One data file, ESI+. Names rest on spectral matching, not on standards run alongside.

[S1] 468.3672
81.0700:8[C6H9+] 95.0855:12[C7H11+] 97.1014:7[C7H13+] 105.0697:7[C8H9+] 107.0855:8[C8H11+] 109.1011:9[C8H13+] 119.0854:8[C9H11+] 121.1011:7[C9H13+] 133.1012:9[C10H13+] 135.1168:6[C10H15+] 145.1013:14[C11H13+] 147.1166:10[C11H15+] 155.0104:8 159.1170:14[C12H15+] 161.1327:9[C12H17+] 173.1327:5[C13H17+] 199.1482:5[C15H19+] 213.1638:10[C16H21+] 227.1798:7[C17H23+] 241.1953:5[C18H25+] 255.2102:5[C19H27+] 287.2012:6 289.2167:5 379.2998:6[C27H39O+ loss of H11NO4] 397.3103:100[C27H41O2+ loss of H9NO3] 398.3134:35 415.3208:57[C27H43O3+ loss of 2 H2O + NH3] 416.3238:18
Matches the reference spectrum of trihydroxycholestanoic acid. Formula C27H46O5, ion [M+NH4]+, structure CC(CCCC(C)C1CCC2C3C(O)CC4CC(O)CCC4(C)C3CC(O)C12C)C(=O)O. RT 298 s.

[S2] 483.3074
59.0496:14[C3H7O+] 71.0857:3[C5H11+] 81.0699:4[C6H9+] 83.0854:2[C6H11+] 89.0596:3 95.0856:6[C7H11+] 97.1011:1[C7H13+] 107.0853:3[C8H11+] 109.1010:4[C8H13+] 119.0851:3[C9H11+] 121.1008:3[C9H13+] 131.0700:4[C6H11O3+] 145.1011:2[C11H13+] 147.1166:1[C11H15+] 159.1170:2[C12H15+] 161.1328:1[C12H17+] 211.2053:2[C14H27O+] 285.2414:7[C17H33O3+] 299.2570:2[C18H35O3+] 317.2449:5[C19H34NaO2+] 333.2396:15[C19H34NaO3+] 334.2423:5 411.3247:8 412.3284:5 429.3351:4 465.2978:15[C28H42NaO4+ loss of H2O] 466.2988:4 483.3065:100[precursor]
The ion is C28H44NaO5+. This ion alone may not settle the call. RT 304 s.

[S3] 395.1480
67.0546:4[C5H7+] 85.0285:6[C4H5O2+] 95.0855:11[C7H11+] 96.0444:48 107.0491:100[C7H7O+] 108.0524:5 109.1014:5[C8H13+] 121.1010:5[C9H13+] 141.0548:5[C7H9O3+] 153.0547:42[C8H9O3+] 177.0540:10[C10H9O3+] 179.0331:9[C9H7O4+] 180.0372:7 183.0652:21[C9H11O4+] 195.0652:70[C10H11O4+] 196.0684:8 197.0434:4[C9H9O5+] 207.0646:8[C11H11O4+] 283.0967:7[C17H15O4+] 288.0948:9 289.1067:30[C16H17O5+] 290.1104:5 300.0942:12 301.1061:52[C17H17O5+ loss of C6H6O] 302.1103:9 353.2008:7
C23H23O6+; most likely C23H22O6 as [M+H]+. No structure assigned. Likely class: Diarylheptanoids. RT 291 s.
Possible structures for C23H22O6 [M+H]+ (probability): COc1cc(O)c(Cc2ccccc2O)c(O)c1C(=O)CCc1ccc(O)cc1, p=47% | not listed, p=53%

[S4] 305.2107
69.0703:5[C5H9+] 81.0699:7[C6H9+] 90.9767:11 91.0543:8[C7H7+] 95.0855:8[C7H11+] 109.1011:5[C8H13+] 113.0598:11[C6H9O2+] 121.1012:5[C9H13+] 123.0440:100[C7H7O2+] 124.0476:9 135.1170:5[C10H15+] 163.0750:5[C10H11O2+] 305.2100:27[precursor]
The ion is C19H29O3+. Likely class: Phenols. RT 294 s.

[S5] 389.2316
59.0609:14 69.0702:18[C5H9+] 81.0701:54[C6H9+] 93.0700:25[C7H9+] 95.0855:98[C7H11+] 105.0701:15[C8H9+] 107.0855:41[C8H11+] 108.0442:15 109.1012:52[C8H13+] 119.0857:16[C9H11+] 121.1011:25[C9H13+] 123.0439:14[C7H7O2+] 123.1168:49[C9H15+] 133.1010:20[C10H13+] 149.1326:19[C11H17+] 151.1118:31[C10H15O+] 165.0547:100[C9H9O3+] 165.0913:14[C10H13O2+] 167.0703:98[C9H11O3+] 177.1640:14[C13H21+] 187.1486:33[C14H19+] 205.0867:22[C12H13O3+] 205.1591:24[C14H21O+] 207.1014:14[C12H15O3+] 223.1694:27[C14H23O2+] 233.1176:17[C14H17O3+] 353.2104:16[C23H29O3+ loss of 2 H2O] 371.2230:30[C23H31O4+ loss of H2O]
The ion is C23H33O5+. RT 304 s.

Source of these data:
Sample origin: Mus musculus
Mass spectrometer: Q Exactive
Material: feces
Method: C18 UHPLC, Q Exactive, positive mode
Strain: C57BL/6N
Dataset: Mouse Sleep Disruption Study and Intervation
Keywords: Sleep Disruption
